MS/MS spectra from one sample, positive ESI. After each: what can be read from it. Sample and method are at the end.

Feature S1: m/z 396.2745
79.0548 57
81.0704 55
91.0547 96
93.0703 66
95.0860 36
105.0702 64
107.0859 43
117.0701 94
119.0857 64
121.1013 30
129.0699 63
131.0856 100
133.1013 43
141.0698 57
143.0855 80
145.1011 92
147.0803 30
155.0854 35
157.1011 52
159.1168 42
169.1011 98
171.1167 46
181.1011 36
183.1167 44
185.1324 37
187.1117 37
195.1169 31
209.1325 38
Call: Composition C22H38NO5+; not identified further. Estimated probability 1.00. Eluted at 8.3 min.
Peak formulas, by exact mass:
- 79.0548 C6H7+
- 81.0704 C6H9+
- 91.0547 C7H7+
- 93.0703 C7H9+
- 95.0860 C7H11+
- 105.0702 C8H9+
- 107.0859 C8H11+
- 117.0701 C9H9+
- 119.0857 C9H11+
- 129.0699 C10H9+
- 131.0856 C10H11+
- 141.0698 C11H9+
- 143.0855 C11H11+
- 145.1011 C11H13+
- 147.0803 C10H11O+
- 155.0854 C12H11+
- 157.1011 C12H13+
- 159.1168 C12H15+
- 169.1011 C13H13+
- 171.1167 C13H15+
- 181.1011 C14H13+
- 183.1167 C14H15+
- 185.1324 C14H17+
- 187.1117 C13H15O+
- 195.1169 C15H15+
- 209.1325 C16H17+

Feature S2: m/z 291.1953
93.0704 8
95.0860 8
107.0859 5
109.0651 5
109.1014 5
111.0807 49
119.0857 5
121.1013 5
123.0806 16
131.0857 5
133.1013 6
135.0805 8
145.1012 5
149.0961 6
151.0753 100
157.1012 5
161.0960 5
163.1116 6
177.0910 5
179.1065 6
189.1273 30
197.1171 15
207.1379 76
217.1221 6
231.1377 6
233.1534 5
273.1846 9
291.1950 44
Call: Composition C18H27O3+; not identified further. Estimated probability 0.99. Eluted at 8.3 min.
Peak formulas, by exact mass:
- 93.0704 C7H9+
- 95.0860 C7H11+
- 107.0859 C8H11+
- 109.0651 C7H9O+
- 109.1014 C8H13+
- 111.0807 C7H11O+
- 119.0857 C9H11+
- 123.0806 C8H11O+
- 131.0857 C10H11+
- 135.0805 C9H11O+
- 145.1012 C11H13+
- 149.0961 C10H13O+
- 151.0753 C9H11O2+
- 157.1012 C12H13+
- 161.0960 C11H13O+
- 163.1116 C11H15O+
- 177.0910 C11H13O2+
- 179.1065 C11H15O2+
- 189.1273 C13H17O+
- 197.1171 C11H17O3+
- 207.1379 C13H19O2+
- 217.1221 C14H17O2+
- 231.1377 C15H19O2+
- 233.1534 C15H21O2+
- 273.1846 C18H25O2+
- 291.1950 precursor

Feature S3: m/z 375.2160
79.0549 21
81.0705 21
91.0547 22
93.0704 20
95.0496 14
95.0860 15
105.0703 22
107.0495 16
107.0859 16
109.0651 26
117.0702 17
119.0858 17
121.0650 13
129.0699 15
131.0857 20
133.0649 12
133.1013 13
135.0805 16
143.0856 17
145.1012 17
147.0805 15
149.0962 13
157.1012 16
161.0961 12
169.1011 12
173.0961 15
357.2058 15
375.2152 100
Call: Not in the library, but it fragments like Canrenoic acid (CC12CCC(=O)C=C1C=CC1C2CCC2(C)C1CCC2(O)CCC(=O)O) offset by +15.9949 = +O. That gives C22H30O5 ([M+H]+). Suggests an extra oxygen (hydroxylated or oxidized form). Treat the relationship as a lead only. Eluted at 8.3 min.
Peak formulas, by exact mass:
- 79.0549 C6H7+
- 81.0705 C6H9+
- 91.0547 C7H7+
- 93.0704 C7H9+
- 95.0496 C6H7O+
- 95.0860 C7H11+
- 105.0703 C8H9+
- 107.0495 C7H7O+
- 107.0859 C8H11+
- 109.0651 C7H9O+
- 117.0702 C9H9+
- 119.0858 C9H11+
- 121.0650 C8H9O+
- 129.0699 C10H9+
- 131.0857 C10H11+
- 133.0649 C9H9O+
- 135.0805 C9H11O+
- 143.0856 C11H11+
- 145.1012 C11H13+
- 147.0805 C10H11O+
- 149.0962 C10H13O+
- 157.1012 C12H13+
- 161.0961 C11H13O+
- 169.1011 C13H13+
- 173.0961 C12H13O+
- 375.2152 precursor

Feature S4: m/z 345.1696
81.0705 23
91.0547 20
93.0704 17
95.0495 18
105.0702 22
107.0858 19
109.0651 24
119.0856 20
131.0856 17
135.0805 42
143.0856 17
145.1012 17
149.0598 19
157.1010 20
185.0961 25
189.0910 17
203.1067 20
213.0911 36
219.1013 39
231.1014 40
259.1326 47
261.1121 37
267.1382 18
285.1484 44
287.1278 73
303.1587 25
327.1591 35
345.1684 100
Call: Composition C20H25O5+; not identified further. Estimated probability 1.00. Eluted at 8.4 min.
Peak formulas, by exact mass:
- 81.0705 C6H9+
- 91.0547 C7H7+
- 93.0704 C7H9+
- 95.0495 C6H7O+
- 105.0702 C8H9+
- 107.0858 C8H11+
- 109.0651 C7H9O+
- 119.0856 C9H11+
- 131.0856 C10H11+
- 135.0805 C9H11O+
- 143.0856 C11H11+
- 145.1012 C11H13+
- 149.0598 C9H9O2+
- 157.1010 C12H13+
- 185.0961 C13H13O+
- 189.0910 C12H13O2+
- 203.1067 C13H15O2+
- 213.0911 C14H13O2+
- 219.1013 C13H15O3+
- 231.1014 C14H15O3+
- 259.1326 C16H19O3+
- 261.1121 C15H17O4+
- 267.1382 C18H19O2+
- 285.1484 C18H21O3+
- 287.1278 C17H19O4+
- 303.1587 C18H23O4+
- 327.1591 C20H23O4+
- 345.1684 precursor

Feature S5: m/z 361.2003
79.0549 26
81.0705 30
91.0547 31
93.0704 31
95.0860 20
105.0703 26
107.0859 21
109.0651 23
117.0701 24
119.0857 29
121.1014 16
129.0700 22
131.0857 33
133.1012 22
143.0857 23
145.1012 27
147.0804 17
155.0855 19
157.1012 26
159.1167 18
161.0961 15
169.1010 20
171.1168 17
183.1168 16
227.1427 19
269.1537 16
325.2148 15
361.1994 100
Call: Composition C21H29O5+; not identified further. Estimated probability 0.99. Eluted at 8.4 min.
Peak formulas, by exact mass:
- 79.0549 C6H7+
- 81.0705 C6H9+
- 91.0547 C7H7+
- 93.0704 C7H9+
- 95.0860 C7H11+
- 105.0703 C8H9+
- 107.0859 C8H11+
- 109.0651 C7H9O+
- 117.0701 C9H9+
- 119.0857 C9H11+
- 129.0700 C10H9+
- 131.0857 C10H11+
- 143.0857 C11H11+
- 145.1012 C11H13+
- 147.0804 C10H11O+
- 155.0855 C12H11+
- 157.1012 C12H13+
- 159.1167 C12H15+
- 161.0961 C11H13O+
- 169.1010 C13H13+
- 171.1168 C13H15+
- 183.1168 C14H15+
- 227.1427 C16H19O+
- 269.1537 C18H21O2+
- 361.1994 precursor

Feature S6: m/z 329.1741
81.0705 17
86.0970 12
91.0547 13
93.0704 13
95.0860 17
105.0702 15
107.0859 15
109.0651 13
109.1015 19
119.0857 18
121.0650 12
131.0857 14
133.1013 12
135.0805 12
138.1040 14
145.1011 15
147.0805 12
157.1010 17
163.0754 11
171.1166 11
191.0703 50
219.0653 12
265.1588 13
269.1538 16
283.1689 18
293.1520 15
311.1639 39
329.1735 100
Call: Formula only (level 4): ion C20H25O4+; adduct uncertain. Eluted at 8.4 min.
Peak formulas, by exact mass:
- 81.0705 C6H9+
- 91.0547 C7H7+
- 93.0704 C7H9+
- 95.0860 C7H11+
- 105.0702 C8H9+
- 107.0859 C8H11+
- 109.0651 C7H9O+
- 109.1015 C8H13+
- 119.0857 C9H11+
- 121.0650 C8H9O+
- 131.0857 C10H11+
- 135.0805 C9H11O+
- 145.1011 C11H13+
- 147.0805 C10H11O+
- 157.1010 C12H13+
- 163.0754 C10H11O2+
- 171.1166 C13H15+
- 191.0703 C11H11O3+
- 219.0653 C12H11O4+
- 265.1588 C19H21O+
- 269.1538 C18H21O2+
- 283.1689 C19H23O2+
- 311.1639 C20H23O3+
- 329.1735 precursor

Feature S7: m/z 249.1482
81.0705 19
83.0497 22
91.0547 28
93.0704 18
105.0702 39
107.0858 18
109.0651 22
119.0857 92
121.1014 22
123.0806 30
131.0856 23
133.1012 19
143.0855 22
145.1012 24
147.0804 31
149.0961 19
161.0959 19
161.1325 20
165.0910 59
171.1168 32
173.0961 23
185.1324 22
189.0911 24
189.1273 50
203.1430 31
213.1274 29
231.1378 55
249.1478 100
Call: Likely formula C15H20O3 ([M+H]+, ion C15H21O3+). Estimated probability 0.78. Eluted at 8.4 min.
Peak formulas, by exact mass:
- 81.0705 C6H9+
- 83.0497 C5H7O+
- 91.0547 C7H7+
- 93.0704 C7H9+
- 105.0702 C8H9+
- 107.0858 C8H11+
- 109.0651 C7H9O+
- 119.0857 C9H11+
- 123.0806 C8H11O+
- 131.0856 C10H11+
- 143.0855 C11H11+
- 145.1012 C11H13+
- 147.0804 C10H11O+
- 149.0961 C10H13O+
- 161.0959 C11H13O+
- 161.1325 C12H17+
- 165.0910 C10H13O2+
- 171.1168 C13H15+
- 173.0961 C12H13O+
- 185.1324 C14H17+
- 189.0911 C12H13O2+
- 189.1273 C13H17O+
- 203.1430 C14H19O+
- 213.1274 C15H17O+
- 231.1378 C15H19O2+
- 249.1478 precursor

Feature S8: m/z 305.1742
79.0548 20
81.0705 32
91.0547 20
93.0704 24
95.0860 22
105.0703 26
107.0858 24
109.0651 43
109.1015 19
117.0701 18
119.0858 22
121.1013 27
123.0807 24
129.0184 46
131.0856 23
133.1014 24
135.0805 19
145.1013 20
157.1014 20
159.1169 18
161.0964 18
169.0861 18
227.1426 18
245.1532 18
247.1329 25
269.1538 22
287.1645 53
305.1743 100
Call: Composition C18H25O4+; not identified further. Estimated probability 1.00. Eluted at 8.4 min.
Peak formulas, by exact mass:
- 79.0548 C6H7+
- 81.0705 C6H9+
- 91.0547 C7H7+
- 93.0704 C7H9+
- 95.0860 C7H11+
- 105.0703 C8H9+
- 107.0858 C8H11+
- 109.0651 C7H9O+
- 109.1015 C8H13+
- 117.0701 C9H9+
- 119.0858 C9H11+
- 123.0807 C8H11O+
- 129.0184 C5H5O4+
- 131.0856 C10H11+
- 135.0805 C9H11O+
- 145.1013 C11H13+
- 157.1014 C12H13+
- 159.1169 C12H15+
- 161.0964 C11H13O+
- 169.0861 C9H13O3+
- 227.1426 C16H19O+
- 245.1532 C16H21O2+
- 247.1329 C15H19O3+
- 269.1538 C18H21O2+
- 287.1645 C18H23O3+
- 305.1743 precursor

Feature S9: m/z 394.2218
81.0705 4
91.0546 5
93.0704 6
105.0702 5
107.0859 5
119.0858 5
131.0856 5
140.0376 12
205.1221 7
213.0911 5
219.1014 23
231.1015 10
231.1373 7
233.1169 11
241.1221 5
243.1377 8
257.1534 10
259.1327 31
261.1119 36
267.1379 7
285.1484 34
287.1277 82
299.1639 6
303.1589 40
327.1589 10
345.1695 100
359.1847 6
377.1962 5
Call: Likely formula C21H28O6 ([M+NH4]+, ion C21H32NO6+). Estimated probability 0.96. Eluted at 8.4 min.
Peak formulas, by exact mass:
- 81.0705 C6H9+
- 91.0546 C7H7+
- 93.0704 C7H9+
- 105.0702 C8H9+
- 107.0859 C8H11+
- 119.0858 C9H11+
- 131.0856 C10H11+
- 205.1221 C13H17O2+
- 213.0911 C14H13O2+
- 219.1014 C13H15O3+
- 231.1015 C14H15O3+
- 231.1373 C15H19O2+
- 233.1169 C14H17O3+
- 243.1377 C16H19O2+
- 257.1534 C17H21O2+
- 259.1327 C16H19O3+
- 261.1119 C15H17O4+
- 267.1379 C18H19O2+
- 285.1484 C18H21O3+
- 299.1639 C19H23O3+
- 303.1589 C18H23O4+
- 327.1589 C20H23O4+
- 345.1695 C20H25O5+
- 359.1847 C21H27O5+
- 377.1962 C21H29O6+

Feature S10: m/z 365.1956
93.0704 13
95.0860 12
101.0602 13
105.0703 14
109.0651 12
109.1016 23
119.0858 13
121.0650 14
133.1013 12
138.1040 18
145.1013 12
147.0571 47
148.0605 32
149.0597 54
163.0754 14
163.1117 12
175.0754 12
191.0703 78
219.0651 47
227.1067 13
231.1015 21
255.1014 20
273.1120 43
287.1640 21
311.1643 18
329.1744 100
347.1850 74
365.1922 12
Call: Likely formula C20H28O6 ([M+H]+, ion C20H29O6+). Estimated probability 0.94. Eluted at 8.4 min.
Peak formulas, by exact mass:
- 93.0704 C7H9+
- 95.0860 C7H11+
- 101.0602 C5H9O2+
- 105.0703 C8H9+
- 109.0651 C7H9O+
- 109.1016 C8H13+
- 119.0858 C9H11+
- 121.0650 C8H9O+
- 145.1013 C11H13+
- 149.0597 C9H9O2+
- 163.0754 C10H11O2+
- 163.1117 C11H15O+
- 175.0754 C11H11O2+
- 191.0703 C11H11O3+
- 219.0651 C12H11O4+
- 231.1015 C14H15O3+
- 287.1640 C18H23O3+
- 311.1643 C20H23O3+
- 329.1744 C20H25O4+
- 347.1850 C20H27O5+
- 365.1922 precursor

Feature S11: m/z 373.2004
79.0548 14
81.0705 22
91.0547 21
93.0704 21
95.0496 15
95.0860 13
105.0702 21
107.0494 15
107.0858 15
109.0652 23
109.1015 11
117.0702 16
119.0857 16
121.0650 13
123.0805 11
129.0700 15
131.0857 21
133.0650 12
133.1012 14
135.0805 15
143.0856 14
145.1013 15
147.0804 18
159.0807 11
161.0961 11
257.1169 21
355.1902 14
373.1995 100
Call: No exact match. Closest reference: Canrenoic acid, CC12CCC(=O)C=C1C=CC1C2CCC2(C)C1CCC2(O)CCC(=O)O ([M+H]+ 359.2217), shifted by +13.9793 (+O -H2). Formula C22H28O5, [M+H]+. Treat the relationship as a lead only. Eluted at 8.4 min.
Peak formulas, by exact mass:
- 79.0548 C6H7+
- 81.0705 C6H9+
- 91.0547 C7H7+
- 93.0704 C7H9+
- 95.0496 C6H7O+
- 95.0860 C7H11+
- 105.0702 C8H9+
- 107.0494 C7H7O+
- 107.0858 C8H11+
- 109.0652 C7H9O+
- 117.0702 C9H9+
- 119.0857 C9H11+
- 121.0650 C8H9O+
- 123.0805 C8H11O+
- 129.0700 C10H9+
- 131.0857 C10H11+
- 133.0650 C9H9O+
- 135.0805 C9H11O+
- 143.0856 C11H11+
- 145.1013 C11H13+
- 147.0804 C10H11O+
- 159.0807 C11H11O+
- 161.0961 C11H13O+
- 373.1995 precursor

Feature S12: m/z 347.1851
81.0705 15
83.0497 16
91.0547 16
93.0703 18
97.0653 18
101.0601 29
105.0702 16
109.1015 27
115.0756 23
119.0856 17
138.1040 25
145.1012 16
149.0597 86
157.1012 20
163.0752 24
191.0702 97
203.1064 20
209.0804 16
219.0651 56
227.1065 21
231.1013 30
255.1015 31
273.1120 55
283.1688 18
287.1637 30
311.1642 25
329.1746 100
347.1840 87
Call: Composition C20H27O5+; not identified further. Estimated probability 0.99. Eluted at 8.4 min.
Peak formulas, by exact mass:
- 81.0705 C6H9+
- 83.0497 C5H7O+
- 91.0547 C7H7+
- 93.0703 C7H9+
- 97.0653 C6H9O+
- 101.0601 C5H9O2+
- 105.0702 C8H9+
- 109.1015 C8H13+
- 115.0756 C6H11O2+
- 119.0856 C9H11+
- 145.1012 C11H13+
- 149.0597 C9H9O2+
- 157.1012 C12H13+
- 163.0752 C10H11O2+
- 191.0702 C11H11O3+
- 203.1064 C13H15O2+
- 209.0804 C11H13O4+
- 219.0651 C12H11O4+
- 227.1065 C15H15O2+
- 231.1013 C14H15O3+
- 273.1120 C16H17O4+
- 283.1688 C19H23O2+
- 287.1637 C18H23O3+
- 311.1642 C20H23O3+
- 329.1746 C20H25O4+
- 347.1840 precursor

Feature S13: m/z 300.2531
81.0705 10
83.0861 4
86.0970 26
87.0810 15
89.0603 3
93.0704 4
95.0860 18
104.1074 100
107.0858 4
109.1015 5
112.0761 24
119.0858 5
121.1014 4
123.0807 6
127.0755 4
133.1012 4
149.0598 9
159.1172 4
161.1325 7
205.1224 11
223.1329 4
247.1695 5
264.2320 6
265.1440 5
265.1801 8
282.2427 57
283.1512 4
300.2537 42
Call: Likely formula C17H33NO3 ([M+H]+, ion C17H34NO3+). Estimated probability 0.91. Eluted at 8.5 min.
Peak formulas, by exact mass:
- 81.0705 C6H9+
- 83.0861 C6H11+
- 86.0970 C5H12N+
- 87.0810 C5H11O+
- 93.0704 C7H9+
- 95.0860 C7H11+
- 104.1074 C5H14NO+
- 107.0858 C8H11+
- 109.1015 C8H13+
- 112.0761 C6H10NO+
- 119.0858 C9H11+
- 123.0807 C8H11O+
- 127.0755 C7H11O2+
- 161.1325 C12H17+
- 264.2320 C17H30NO+
- 282.2427 C17H32NO2+
- 300.2537 precursor

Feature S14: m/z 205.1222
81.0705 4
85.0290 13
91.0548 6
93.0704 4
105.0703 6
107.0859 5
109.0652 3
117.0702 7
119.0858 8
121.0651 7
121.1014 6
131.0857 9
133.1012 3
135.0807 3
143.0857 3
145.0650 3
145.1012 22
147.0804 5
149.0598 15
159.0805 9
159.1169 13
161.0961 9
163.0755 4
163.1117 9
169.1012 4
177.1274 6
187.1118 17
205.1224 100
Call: Composition C13H17O2+; not identified further. Estimated probability 1.00. Eluted at 8.5 min.
Peak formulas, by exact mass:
- 81.0705 C6H9+
- 85.0290 C4H5O2+
- 91.0548 C7H7+
- 93.0704 C7H9+
- 105.0703 C8H9+
- 107.0859 C8H11+
- 109.0652 C7H9O+
- 117.0702 C9H9+
- 119.0858 C9H11+
- 121.0651 C8H9O+
- 131.0857 C10H11+
- 135.0807 C9H11O+
- 143.0857 C11H11+
- 145.0650 C10H9O+
- 145.1012 C11H13+
- 147.0804 C10H11O+
- 149.0598 C9H9O2+
- 159.0805 C11H11O+
- 159.1169 C12H15+
- 161.0961 C11H13O+
- 163.0755 C10H11O2+
- 163.1117 C11H15O+
- 169.1012 C13H13+
- 177.1274 C12H17O+
- 187.1118 C13H15O+
- 205.1224 precursor

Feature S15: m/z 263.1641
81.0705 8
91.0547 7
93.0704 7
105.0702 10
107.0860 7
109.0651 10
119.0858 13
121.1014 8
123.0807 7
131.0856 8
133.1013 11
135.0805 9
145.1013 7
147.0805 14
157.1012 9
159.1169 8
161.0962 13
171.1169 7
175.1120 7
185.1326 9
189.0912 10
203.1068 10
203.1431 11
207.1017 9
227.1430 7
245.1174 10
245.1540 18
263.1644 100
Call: Composition C16H23O3+; not identified further. Estimated probability 1.00. Eluted at 8.5 min.
Peak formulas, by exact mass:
- 81.0705 C6H9+
- 91.0547 C7H7+
- 93.0704 C7H9+
- 105.0702 C8H9+
- 107.0860 C8H11+
- 109.0651 C7H9O+
- 119.0858 C9H11+
- 123.0807 C8H11O+
- 131.0856 C10H11+
- 135.0805 C9H11O+
- 145.1013 C11H13+
- 147.0805 C10H11O+
- 157.1012 C12H13+
- 159.1169 C12H15+
- 161.0962 C11H13O+
- 171.1169 C13H15+
- 175.1120 C12H15O+
- 185.1326 C14H17+
- 189.0912 C12H13O2+
- 203.1068 C13H15O2+
- 203.1431 C14H19O+
- 207.1017 C12H15O3+
- 227.1430 C16H19O+
- 245.1540 C16H21O2+
- 263.1644 precursor

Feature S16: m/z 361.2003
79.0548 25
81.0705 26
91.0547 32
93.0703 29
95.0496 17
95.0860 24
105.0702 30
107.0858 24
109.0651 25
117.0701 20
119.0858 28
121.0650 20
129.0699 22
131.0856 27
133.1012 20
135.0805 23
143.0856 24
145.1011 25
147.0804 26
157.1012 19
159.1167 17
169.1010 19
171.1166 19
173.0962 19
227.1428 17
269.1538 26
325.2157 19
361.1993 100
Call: Composition C21H29O5+; not identified further. Estimated probability 1.00. Eluted at 8.5 min.
Peak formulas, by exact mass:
- 79.0548 C6H7+
- 81.0705 C6H9+
- 91.0547 C7H7+
- 93.0703 C7H9+
- 95.0496 C6H7O+
- 95.0860 C7H11+
- 105.0702 C8H9+
- 107.0858 C8H11+
- 109.0651 C7H9O+
- 117.0701 C9H9+
- 119.0858 C9H11+
- 121.0650 C8H9O+
- 129.0699 C10H9+
- 131.0856 C10H11+
- 135.0805 C9H11O+
- 143.0856 C11H11+
- 145.1011 C11H13+
- 147.0804 C10H11O+
- 157.1012 C12H13+
- 159.1167 C12H15+
- 169.1010 C13H13+
- 171.1166 C13H15+
- 173.0962 C12H13O+
- 227.1428 C16H19O+
- 269.1538 C18H21O2+
- 361.1993 precursor

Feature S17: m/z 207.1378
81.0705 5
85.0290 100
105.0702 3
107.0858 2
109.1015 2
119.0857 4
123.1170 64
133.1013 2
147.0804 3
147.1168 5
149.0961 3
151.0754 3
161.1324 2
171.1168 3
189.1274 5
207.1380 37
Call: Composition C13H19O2+; not identified further. Estimated probability 1.00. Eluted at 8.5 min.
Peak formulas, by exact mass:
- 81.0705 C6H9+
- 85.0290 C4H5O2+
- 123.1170 C9H15+
- 147.1168 C11H15+
- 189.1274 C13H17O+
- 207.1380 precursor

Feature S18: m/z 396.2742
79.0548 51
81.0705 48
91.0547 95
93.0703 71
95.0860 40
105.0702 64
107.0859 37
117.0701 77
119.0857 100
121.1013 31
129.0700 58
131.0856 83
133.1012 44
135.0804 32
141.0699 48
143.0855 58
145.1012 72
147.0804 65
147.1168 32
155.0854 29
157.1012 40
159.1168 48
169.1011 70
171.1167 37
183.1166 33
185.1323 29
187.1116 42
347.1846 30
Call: Composition C22H38NO5+; not identified further. Estimated probability 1.00. Eluted at 8.5 min.
Peak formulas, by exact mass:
- 79.0548 C6H7+
- 81.0705 C6H9+
- 91.0547 C7H7+
- 93.0703 C7H9+
- 95.0860 C7H11+
- 105.0702 C8H9+
- 107.0859 C8H11+
- 117.0701 C9H9+
- 119.0857 C9H11+
- 129.0700 C10H9+
- 131.0856 C10H11+
- 135.0804 C9H11O+
- 141.0699 C11H9+
- 143.0855 C11H11+
- 145.1012 C11H13+
- 147.0804 C10H11O+
- 147.1168 C11H15+
- 155.0854 C12H11+
- 157.1012 C12H13+
- 159.1168 C12H15+
- 169.1011 C13H13+
- 171.1167 C13H15+
- 183.1166 C14H15+
- 185.1323 C14H17+
- 187.1116 C13H15O+

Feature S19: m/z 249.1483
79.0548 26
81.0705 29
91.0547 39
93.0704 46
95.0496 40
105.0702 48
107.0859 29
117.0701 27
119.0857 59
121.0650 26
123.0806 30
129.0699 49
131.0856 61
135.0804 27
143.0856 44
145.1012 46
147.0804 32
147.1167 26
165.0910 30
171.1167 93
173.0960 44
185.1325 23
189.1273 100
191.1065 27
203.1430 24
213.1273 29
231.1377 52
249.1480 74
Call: Composition C15H21O3+; not identified further. Estimated probability 1.00. Eluted at 8.5 min.
Peak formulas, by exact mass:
- 79.0548 C6H7+
- 81.0705 C6H9+
- 91.0547 C7H7+
- 93.0704 C7H9+
- 95.0496 C6H7O+
- 105.0702 C8H9+
- 107.0859 C8H11+
- 117.0701 C9H9+
- 119.0857 C9H11+
- 121.0650 C8H9O+
- 123.0806 C8H11O+
- 129.0699 C10H9+
- 131.0856 C10H11+
- 135.0804 C9H11O+
- 143.0856 C11H11+
- 145.1012 C11H13+
- 147.0804 C10H11O+
- 147.1167 C11H15+
- 165.0910 C10H13O2+
- 171.1167 C13H15+
- 173.0960 C12H13O+
- 185.1325 C14H17+
- 189.1273 C13H17O+
- 191.1065 C12H15O2+
- 203.1430 C14H19O+
- 213.1273 C15H17O+
- 231.1377 C15H19O2+
- 249.1480 precursor

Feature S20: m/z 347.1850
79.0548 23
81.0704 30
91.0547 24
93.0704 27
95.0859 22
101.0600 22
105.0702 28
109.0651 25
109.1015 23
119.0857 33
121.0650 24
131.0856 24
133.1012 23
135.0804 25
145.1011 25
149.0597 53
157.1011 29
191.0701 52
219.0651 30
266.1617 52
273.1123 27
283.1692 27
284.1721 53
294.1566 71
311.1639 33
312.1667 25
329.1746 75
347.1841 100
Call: Composition C20H27O5+; not identified further. Estimated probability 0.99. Eluted at 8.5 min.
Peak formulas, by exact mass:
- 79.0548 C6H7+
- 81.0704 C6H9+
- 91.0547 C7H7+
- 93.0704 C7H9+
- 95.0859 C7H11+
- 101.0600 C5H9O2+
- 105.0702 C8H9+
- 109.0651 C7H9O+
- 109.1015 C8H13+
- 119.0857 C9H11+
- 121.0650 C8H9O+
- 131.0856 C10H11+
- 135.0804 C9H11O+
- 145.1011 C11H13+
- 149.0597 C9H9O2+
- 157.1011 C12H13+
- 191.0701 C11H11O3+
- 219.0651 C12H11O4+
- 273.1123 C16H17O4+
- 283.1692 C19H23O2+
- 311.1639 C20H23O3+
- 329.1746 C20H25O4+
- 347.1841 precursor

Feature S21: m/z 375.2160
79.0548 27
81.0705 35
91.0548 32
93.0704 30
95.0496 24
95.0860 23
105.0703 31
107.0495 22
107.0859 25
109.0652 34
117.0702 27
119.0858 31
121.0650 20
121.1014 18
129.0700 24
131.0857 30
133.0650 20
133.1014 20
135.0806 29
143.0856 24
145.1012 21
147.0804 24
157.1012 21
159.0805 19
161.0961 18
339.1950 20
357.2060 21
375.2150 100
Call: Composition C22H31O5+; not identified further. Estimated probability 1.00. Eluted at 8.6 min.
Peak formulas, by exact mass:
- 79.0548 C6H7+
- 81.0705 C6H9+
- 91.0548 C7H7+
- 93.0704 C7H9+
- 95.0496 C6H7O+
- 95.0860 C7H11+
- 105.0703 C8H9+
- 107.0495 C7H7O+
- 107.0859 C8H11+
- 109.0652 C7H9O+
- 117.0702 C9H9+
- 119.0858 C9H11+
- 121.0650 C8H9O+
- 129.0700 C10H9+
- 131.0857 C10H11+
- 133.0650 C9H9O+
- 135.0806 C9H11O+
- 143.0856 C11H11+
- 145.1012 C11H13+
- 147.0804 C10H11O+
- 157.1012 C12H13+
- 159.0805 C11H11O+
- 161.0961 C11H13O+
- 339.1950 C22H27O3+
- 357.2060 C22H29O4+
- 375.2150 precursor

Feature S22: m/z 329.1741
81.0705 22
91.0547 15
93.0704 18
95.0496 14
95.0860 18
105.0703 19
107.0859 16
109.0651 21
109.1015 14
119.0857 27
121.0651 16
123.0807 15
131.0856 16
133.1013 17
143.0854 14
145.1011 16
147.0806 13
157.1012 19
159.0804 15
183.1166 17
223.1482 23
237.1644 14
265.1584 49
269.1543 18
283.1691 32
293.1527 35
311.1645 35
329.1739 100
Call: Composition C20H25O4+; not identified further. Estimated probability 1.00. Eluted at 8.6 min.
Candidates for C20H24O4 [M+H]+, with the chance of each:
- Crocetin, CC(C=CC=C(C)C(=O)O)=CC=CC=C(C)C=CC=C(C)C(=O)O: 0.10
- something else: 0.90
Peak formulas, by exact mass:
- 81.0705 C6H9+
- 91.0547 C7H7+
- 93.0704 C7H9+
- 95.0496 C6H7O+
- 95.0860 C7H11+
- 105.0703 C8H9+
- 107.0859 C8H11+
- 109.0651 C7H9O+
- 109.1015 C8H13+
- 119.0857 C9H11+
- 121.0651 C8H9O+
- 123.0807 C8H11O+
- 131.0856 C10H11+
- 143.0854 C11H11+
- 145.1011 C11H13+
- 147.0806 C10H11O+
- 157.1012 C12H13+
- 159.0804 C11H11O+
- 183.1166 C14H15+
- 223.1482 C17H19+
- 237.1644 C18H21+
- 265.1584 C19H21O+
- 269.1543 C18H21O2+
- 283.1691 C19H23O2+
- 311.1645 C20H23O3+
- 329.1739 precursor

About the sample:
Source given for the study: environmental samples
Acquired on: Q Exactive
Extract: PPL solid-phase extraction
Material: seawater dissolved organic matter
Project: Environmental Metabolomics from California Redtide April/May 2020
